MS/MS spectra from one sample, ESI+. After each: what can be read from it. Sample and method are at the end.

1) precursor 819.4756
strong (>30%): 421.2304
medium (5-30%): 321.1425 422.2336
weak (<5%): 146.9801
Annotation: The ion is C36H78NaO14P2+. Likely class: Organic phosphoric acids and derivatives. Retention time: 9.4 min.

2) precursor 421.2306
strong (>30%): 146.9788 221.0538 [C6H15NaO5P+] 321.1425 [C12H27NaO6P+] 421.2311 [C18H39NaO7P+ (precursor)]
medium (5-30%): 141.0890 179.0335 190.1212 203.0423 [C6H13NaO4P+] 231.1734 [C16H23O+] 322.1421
Annotation: C18H39NaO7P+; most likely C18H39O7P as [M+Na]+. No structure assigned. Likely class: Organic phosphoric acids and derivatives. Retention time: 1.1 min.
Ranked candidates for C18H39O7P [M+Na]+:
0.17 Tri(butoxyethyl)phosphate, CCCCOCCOP(=O)(OCCOCCCC)OCCOCCCC
0.83 not listed

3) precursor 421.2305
strong (>30%): 146.9803 [C2H5NaO4P+] 221.0527 [C6H15NaO5P+] 321.1411 [C12H27NaO6P+] 421.2307 [C18H39NaO7P+ (precursor)]
medium (5-30%): 203.0439 [C6H13NaO4P+] 222.0614 322.1448
weak (<5%): 120.9654 141.0851 164.9930
Annotation: C18H39NaO7P+; most likely C18H39O7P as [M+Na]+. No structure assigned. Likely class: Organic phosphoric acids and derivatives. Retention time: 0.4 min.
Ranked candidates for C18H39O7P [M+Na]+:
0.17 Tri(butoxyethyl)phosphate, CCCCOCCOP(=O)(OCCOCCCC)OCCOCCCC
0.83 not listed

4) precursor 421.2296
strong (>30%): 146.9799 [C2H5NaO4P+] 221.0534 [C6H15NaO5P+] 321.1410 [C12H27NaO6P+] 421.2284 [C18H39NaO7P+ (precursor)]
medium (5-30%): 141.0845 203.0401 322.1417
weak (<5%): 158.9636 222.0579 277.1192
Annotation: C18H39NaO7P+; most likely C18H39O7P as [M+Na]+. No structure assigned. Retention time: 0.2 min.
Ranked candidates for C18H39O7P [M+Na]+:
0.17 Tri(butoxyethyl)phosphate, CCCCOCCOP(=O)(OCCOCCCC)OCCOCCCC
0.83 not listed

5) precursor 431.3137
strong (>30%): 213.1607 413.3013 [C27H41O3+ (H2O lost)] 414.3062
medium (5-30%): 145.0990 147.1157 [C11H15+] 159.1158 [C12H15+] 199.1463 [C15H19+] 227.1768 [C17H23+] 255.2096 [C19H27+] 305.2108
Annotation: [M+H-2H2O]+ of C27H46O6; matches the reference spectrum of CC(CCCC(CO)C(=O)O)C1CCC2C3C(O)CC4CC(O)CCC4(C)C3CC(O)C12C. Retention time: 5.0 min.

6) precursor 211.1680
strong (>30%): 123.0785 137.0944 [C9H13O+ (C4H10O lost)]
medium (5-30%): 95.0456 95.0848 [C7H11+] 105.0696 [C8H9+] 109.0597 109.0980 119.0831 138.0984 167.9958
Annotation: The ion is C13H23O2+. Retention time: 4.8 min.
Ranked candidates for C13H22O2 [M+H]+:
0.08 4-(3-hydroxybutyl)-3,5,5-trimethylcyclohex-2-en-1-one, CC1=CC(=O)CC(C)(C)C1CCC(C)O
0.04 2-[(6S)-6-methyloctyl]-2H-uran-5-one, CCC(C)CCCCCC1C=CC(=O)O1
0.88 not listed

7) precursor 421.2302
strong (>30%): 146.9803 [C2H5NaO4P+] 221.0526 [C6H15NaO5P+] 321.1432 [C12H27NaO6P+] 421.2323 [C18H39NaO7P+ (precursor)]
medium (5-30%): 164.9936 203.0421 [C6H13NaO4P+] 221.0073 247.0683 [C8H17NaO5P+] 322.1442
weak (<5%): 241.1749 [C12H26NaO3+]
Annotation: The ion is C18H39NaO7P+. Likely class: Organic phosphoric acids and derivatives. Retention time: 2.2 min.

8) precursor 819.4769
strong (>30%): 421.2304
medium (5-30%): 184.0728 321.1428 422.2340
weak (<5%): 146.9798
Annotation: The ion is C36H78NaO14P2+. Likely class: Organic phosphoric acids and derivatives. Retention time: 8.4 min.

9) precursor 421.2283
strong (>30%): 146.9785 221.0527 [C6H15NaO5P+] 321.1398 [C12H27NaO6P+] 421.2288 [C18H39NaO7P+ (precursor)]
medium (5-30%): 203.0420 [C6H13NaO4P+] 322.1425
weak (<5%): 141.0865 164.9908 222.0561
Annotation: C18H39NaO7P+; most likely C18H39O7P as [M+Na]+. No structure assigned. Likely class: Organic phosphoric acids and derivatives. Retention time: 6.2 min.
Ranked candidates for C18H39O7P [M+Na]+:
0.17 Tri(butoxyethyl)phosphate, CCCCOCCOP(=O)(OCCOCCCC)OCCOCCCC
0.83 not listed

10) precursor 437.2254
strong (>30%): 146.9813 [C2H5NaO4P+] 157.0824 [C6H14NaO3+] 219.0388 [C6H13NaO5P+] 237.0495 337.1360 [C12H27NaO7P+] 437.2249 [C18H39NaO8P+ (precursor)]
medium (5-30%): 203.0441 221.0519 321.1376 338.1405
Annotation: The ion is C18H39NaO8P+. Likely class: Organic phosphoric acids and derivatives. Retention time: 5.0 min.

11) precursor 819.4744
strong (>30%): 421.2297
medium (5-30%): 321.1414 [C12H27NaO6P+] 422.2337
weak (<5%): 423.2361
Annotation: The ion is C36H78NaO14P2+. Likely class: Organic phosphoric acids and derivatives. Retention time: 8.9 min.

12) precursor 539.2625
strong (>30%): 459.3054 [C26H44NaO5+ (SO3 lost)] 460.3102
medium (5-30%): 148.0030 327.0732 441.2965 [C26H42NaO4+ (H2O4S lost)] 442.3004 461.3119 502.2248 520.2420 539.2551 [C26H44NaO8S+ (precursor)]
Annotation: C26H44NaO8S+; most likely C26H44O8S as [M+Na]+. No structure assigned. Likely class: Steroids and steroid derivatives. Retention time: 4.8 min.

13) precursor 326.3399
strong (>30%): 284.2930 [C18H38NO+ (C3H6 lost)] 326.3392 [C21H44NO+ (precursor)]
medium (5-30%): 119.0833 147.0784 285.2983
weak (<5%): 102.0902 [C5H12NO+] 130.1216 [C7H16NO+] 148.0808 269.1508 324.3227
Annotation: C21H44NO+; most likely C21H43NO as [M+H]+. No structure assigned. Retention time: 8.2 min.
Ranked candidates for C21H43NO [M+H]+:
0.07 N-propyloctadecanamide, CCCCCCCCCCCCCCCCCC(=O)NCCC
0.04 N-ethyl-N-methyloctadecanamide, CCCCCCCCCCCCCCCCCC(=O)N(C)CC
0.89 not listed

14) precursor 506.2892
strong (>30%): 148.0021 488.2818
medium (5-30%): 149.9978 [C5H5NNaOS+] 489.2835
weak (<5%): 126.0515 148.9977 184.0738 [C12H10NO+] 291.1480 446.2806 490.2855
Annotation: C26H45NNaO5S+; most likely C26H45NO5S as [M+Na]+. No structure assigned. Retention time: 5.4 min.
Ranked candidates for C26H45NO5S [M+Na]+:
0.08 CC(CCC(=O)NCCS(=O)(=O)O)C1CCC2C3C(O)CC4CCCCC4(C)C3CCC12C
0.04 CC(CCC(=O)NCCS(=O)(=O)O)C1CCC2C3CCC4CC(O)CCC4(C)C3CC(C)C12
0.88 not listed

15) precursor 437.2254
strong (>30%): 157.0819 [C6H14NaO3+] 237.0476 [C6H15NaO6P+] 337.1356 [C12H27NaO7P+] 437.2241 [C18H39NaO8P+ (precursor)]
medium (5-30%): 146.9798 [C2H5NaO4P+] 203.0428 [C6H13NaO4P+] 219.0388 [C6H13NaO5P+] 221.0532 [C6H15NaO5P+] 321.1397 338.1412
Annotation: C18H39NaO8P+; most likely C18H39O8P as [M+Na]+. No structure assigned. Likely class: Organic phosphoric acids and derivatives. Retention time: 5.3 min.
Ranked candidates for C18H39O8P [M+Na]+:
0.36 bis(2-butoxyethyl) 2-(4-hydroxybutoxy)ethyl phosphate, CCCCOCCOP(=O)(OCCOCCCC)OCCOCCCCO
0.25 bis(2-butoxyethyl) 2-(3-hydroxybutoxy)ethyl phosphate, CCCCOCCOP(=O)(OCCOCCCC)OCCOCCC(C)O
0.04 bis(2-butoxyethyl) 2-(2-hydroxybutoxy)ethyl phosphate, CCCCOCCOP(=O)(OCCOCCCC)OCCOCC(O)CC (in silico)
0.35 not listed

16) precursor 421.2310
strong (>30%): 146.9786 221.0539 [C6H15NaO5P+] 321.1430 [C12H27NaO6P+] 421.2299 [C18H39NaO7P+ (precursor)]
medium (5-30%): 141.0889 203.0444 222.0621 322.1441
weak (<5%): 164.9920 321.0679
Annotation: C18H39O7P, seen as [M+Na]+. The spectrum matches Tri(butoxyethyl)phosphate, CCCCOCCOP(=O)(OCCOCCCC)OCCOCCCC (MSI level 2). (Organic acids and derivatives > Organic phosphoric acids and derivatives). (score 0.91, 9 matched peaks). Retention time: 0.0 min.

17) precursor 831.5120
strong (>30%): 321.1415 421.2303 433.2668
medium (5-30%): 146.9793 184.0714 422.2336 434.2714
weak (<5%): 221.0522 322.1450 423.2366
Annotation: Unknown. Retention time: 7.2 min.

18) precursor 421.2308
strong (>30%): 146.9812 [C2H5NaO4P+] 221.0511 321.1422 [C12H27NaO6P+] 421.2284 [C18H39NaO7P+ (precursor)]
medium (5-30%): 203.0449 322.1449 323.1505
weak (<5%): 141.0864 204.0490 222.0598
Annotation: C18H39NaO7P+; most likely C18H39O7P as [M+Na]+. No structure assigned. Likely class: Organic phosphoric acids and derivatives. Retention time: 3.8 min.
Ranked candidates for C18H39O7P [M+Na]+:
0.17 Tri(butoxyethyl)phosphate, CCCCOCCOP(=O)(OCCOCCCC)OCCOCCCC
0.83 not listed

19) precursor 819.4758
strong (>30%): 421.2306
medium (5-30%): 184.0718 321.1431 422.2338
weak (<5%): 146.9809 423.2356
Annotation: The ion is C36H78NaO14P2+. Likely class: Organic phosphoric acids and derivatives. Retention time: 8.3 min.

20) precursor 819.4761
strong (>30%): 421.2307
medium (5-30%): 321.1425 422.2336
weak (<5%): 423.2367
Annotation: The ion is C36H78NaO14P2+. Likely class: Organic phosphoric acids and derivatives. Retention time: 9.9 min.

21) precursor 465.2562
strong (>30%): 146.9798 [C2H5NaO4P+] 185.1134 [C8H18NaO3+] 265.0785 [C8H19NaO6P+] 365.1659 [C14H31NaO7P+] 465.2558 [C20H43NaO8P+ (precursor)]
medium (5-30%): 186.1118 221.0553 247.0690 [C8H17NaO5P+] 321.1380 366.1699
Annotation: C20H43NaO8P+; most likely C20H43O8P as [M+Na]+. No structure assigned. Likely class: Organic phosphoric acids and derivatives. Retention time: 6.3 min.
Ranked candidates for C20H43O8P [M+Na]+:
0.17 CCCCOCCOCCOP(=O)(OCCOCCCC)OCCOCCCC (in silico)
0.03 CCCCCCCCCCCCOCCOCCOCCOCCOP(=O)(O)O
0.80 not listed

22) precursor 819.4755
strong (>30%): 421.2306
medium (5-30%): 321.1416 [C12H27NaO6P+] 422.2332
weak (<5%): 146.9800 423.2369
Annotation: The ion is C36H78NaO14P2+. Likely class: Organic phosphoric acids and derivatives. Retention time: 8.9 min.

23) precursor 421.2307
strong (>30%): 146.9803 [C2H5NaO4P+] 221.0536 [C6H15NaO5P+] 321.1419 [C12H27NaO6P+] 421.2298 [C18H39NaO7P+ (precursor)]
medium (5-30%): 203.0433 [C6H13NaO4P+] 322.1442
weak (<5%): 141.0833 164.9911 222.0589
Annotation: C18H39NaO7P+; most likely C18H39O7P as [M+Na]+. No structure assigned. Likely class: Organic phosphoric acids and derivatives. Retention time: 6.2 min.
Ranked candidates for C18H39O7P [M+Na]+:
0.17 Tri(butoxyethyl)phosphate, CCCCOCCOP(=O)(OCCOCCCC)OCCOCCCC
0.83 not listed

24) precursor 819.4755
strong (>30%): 421.2298
medium (5-30%): 321.1417 [C12H27NaO6P+] 422.2338
weak (<5%): 146.9802 423.2369
Annotation: The ion is C36H78NaO14P2+. Likely class: Organic phosphoric acids and derivatives. Retention time: 9.9 min.

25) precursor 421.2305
strong (>30%): 146.9787 221.0549 321.1420 [C12H27NaO6P+] 421.2307 [C18H39NaO7P+ (precursor)]
medium (5-30%): 141.0924 203.0398 322.1444
weak (<5%): 164.9883 220.9932 323.1467
Annotation: Putatively Tri(butoxyethyl)phosphate (C18H39O7P, [M+Na]+): CCCCOCCOP(=O)(OCCOCCCC)OCCOCCCC. Belongs to Organic acids and derivatives / Organic phosphoric acids and derivatives. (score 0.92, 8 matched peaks). Retention time: 0.6 min.

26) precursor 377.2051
strong (>30%): 221.0527 [C6H15NaO5P+] 277.1162 [C10H23NaO5P+] 377.2023 [C16H35NaO6P+ (precursor)]
medium (5-30%): 141.0879 [C6H14NaO2+] 146.9801 [C2H5NaO4P+] 203.0459 278.1237 321.1396 375.3465
weak (<5%): 141.0735
Annotation: C16H35NaO6P+; most likely C16H35O6P as [M+Na]+. No structure assigned. Likely class: Organic phosphoric acids and derivatives. Retention time: 9.2 min.
Ranked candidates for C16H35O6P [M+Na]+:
0.22 CCCCOCCOP(=O)(OCCCC)OCCOCCCC (in silico)
0.78 not listed

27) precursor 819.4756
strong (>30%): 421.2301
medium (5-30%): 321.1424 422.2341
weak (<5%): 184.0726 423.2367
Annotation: The ion is C36H78NaO14P2+. Likely class: Organic phosphoric acids and derivatives. Retention time: 7.8 min.

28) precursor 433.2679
strong (>30%): 146.9798 [C2H5NaO4P+] 221.0528 [C6H15NaO5P+] 321.1422 [C12H27NaO6P+]
medium (5-30%): 203.0428 [C6H13NaO4P+] 322.1469 433.2654 [C20H43NaO6P+ (precursor)]
weak (<5%): 141.0849 222.0563
Annotation: C20H43NaO6P+; most likely C20H43O6P as [M+Na]+. No structure assigned. Likely class: Organic phosphoric acids and derivatives. Retention time: 7.2 min.
Ranked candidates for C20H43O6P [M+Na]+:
0.08 CCCCCCCCOP(=O)(OCCOCCCC)OCCOCCCC (in silico)
0.08 CCCCOCCOP(=O)(OCCOCCCC)OCC(CC)CCCC (in silico)
0.84 not listed

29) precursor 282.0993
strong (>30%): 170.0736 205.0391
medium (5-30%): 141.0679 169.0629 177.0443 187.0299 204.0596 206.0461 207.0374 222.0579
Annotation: Not annotated. Retention time: 0.9 min.

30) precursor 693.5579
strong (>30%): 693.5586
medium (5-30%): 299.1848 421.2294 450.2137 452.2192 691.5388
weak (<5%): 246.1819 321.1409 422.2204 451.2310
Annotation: Unassigned. Retention time: 10.1 min.

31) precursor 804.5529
strong (>30%): 146.9801 [C2H5NaO4P+] 184.0718 621.4855 [C41H65O4+]
medium (5-30%): 452.2150 599.5027 622.4872 625.5146 745.4759 [C41H71NaO8P+ (C3H9N lost)] 746.4834 804.5516 [C44H80NNaO8P+ (precursor)]
Annotation: The ion is C44H80NNaO8P+. Retention time: 10.1 min.

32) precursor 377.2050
strong (>30%): 221.0540 [C6H15NaO5P+] 277.1142 [C10H23NaO5P+] 321.1412 [C12H27NaO6P+ (C4H8 lost)] 377.2044 [C16H35NaO6P+ (precursor)]
medium (5-30%): 146.9797 177.0255 203.0411 278.1235
weak (<5%): 141.0870 [C6H14NaO2+] 322.1427
Annotation: C16H35NaO6P+; most likely C16H35O6P as [M+Na]+. No structure assigned. Likely class: Organic phosphoric acids and derivatives. Retention time: 9.3 min.
Ranked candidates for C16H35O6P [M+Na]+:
0.22 CCCCOCCOP(=O)(OCCCC)OCCOCCCC (in silico)
0.78 not listed

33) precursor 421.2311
strong (>30%): 146.9814 [C2H5NaO4P+] 221.0535 [C6H15NaO5P+] 321.1409 [C12H27NaO6P+] 421.2312 [C18H39NaO7P+ (precursor)]
medium (5-30%): 203.0409 205.0401 222.0577 245.0715 247.1175 322.1368
Annotation: Tentative: Tri(butoxyethyl)phosphate (C18H39O7P, [M+Na]+), CCCCOCCOP(=O)(OCCOCCCC)OCCOCCCC, or a close isomer. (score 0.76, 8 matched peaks). Retention time: 2.7 min.

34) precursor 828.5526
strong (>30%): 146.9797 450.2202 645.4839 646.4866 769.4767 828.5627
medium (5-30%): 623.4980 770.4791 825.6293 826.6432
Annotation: The ion is C46H80NNaO8P+. Likely class: Glycerophospholipids. Retention time: 10.2 min.

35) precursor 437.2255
strong (>30%): 157.0820 [C6H14NaO3+] 237.0477 [C6H15NaO6P+] 337.1359 [C12H27NaO7P+] 437.2255 [C18H39NaO8P+ (precursor)]
medium (5-30%): 146.9802 [C2H5NaO4P+] 219.0378 [C6H13NaO5P+] 219.1737 [C15H23O+] 221.0543 [C6H15NaO5P+] 321.1407 [C12H27NaO6P+] 338.1388
Annotation: C18H39NaO8P+; most likely C18H39O8P as [M+Na]+. No structure assigned. Likely class: Organic phosphoric acids and derivatives. Retention time: 5.6 min.
Ranked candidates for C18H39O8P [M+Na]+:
0.36 bis(2-butoxyethyl) 2-(4-hydroxybutoxy)ethyl phosphate, CCCCOCCOP(=O)(OCCOCCCC)OCCOCCCCO
0.25 bis(2-butoxyethyl) 2-(3-hydroxybutoxy)ethyl phosphate, CCCCOCCOP(=O)(OCCOCCCC)OCCOCCC(C)O
0.04 bis(2-butoxyethyl) 2-(2-hydroxybutoxy)ethyl phosphate, CCCCOCCOP(=O)(OCCOCCCC)OCCOCC(O)CC (in silico)
0.35 not listed

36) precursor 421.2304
strong (>30%): 146.9798 [C2H5NaO4P+] 221.0536 [C6H15NaO5P+] 321.1413 [C12H27NaO6P+] 421.2306 [C18H39NaO7P+ (precursor)]
medium (5-30%): 203.0430 [C6H13NaO4P+] 322.1452
weak (<5%): 141.0883 [C6H14NaO2+] 222.0587
Annotation: The ion is C18H39NaO7P+. Likely class: Organic phosphoric acids and derivatives. Retention time: 8.4 min.

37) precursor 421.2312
strong (>30%): 146.9807 [C2H5NaO4P+] 203.0425 [C6H13NaO4P+] 221.0543 [C6H15NaO5P+] 321.1425 [C12H27NaO6P+] 421.2300 [C18H39NaO7P+ (precursor)]
medium (5-30%): 322.1440
weak (<5%): 141.0818 164.9945 277.1177 321.0384
Annotation: C18H39NaO7P+; most likely C18H39O7P as [M+Na]+. No structure assigned. Retention time: 0.0 min.
Ranked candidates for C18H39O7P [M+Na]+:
0.17 Tri(butoxyethyl)phosphate, CCCCOCCOP(=O)(OCCOCCCC)OCCOCCCC
0.83 not listed

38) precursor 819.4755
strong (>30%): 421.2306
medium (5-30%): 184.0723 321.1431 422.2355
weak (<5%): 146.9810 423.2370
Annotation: The ion is C36H78NaO14P2+. Likely class: Organic phosphoric acids and derivatives. Retention time: 8.4 min.

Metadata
Source given for the study: animalia
Mass spectrometer: maXis
Preparation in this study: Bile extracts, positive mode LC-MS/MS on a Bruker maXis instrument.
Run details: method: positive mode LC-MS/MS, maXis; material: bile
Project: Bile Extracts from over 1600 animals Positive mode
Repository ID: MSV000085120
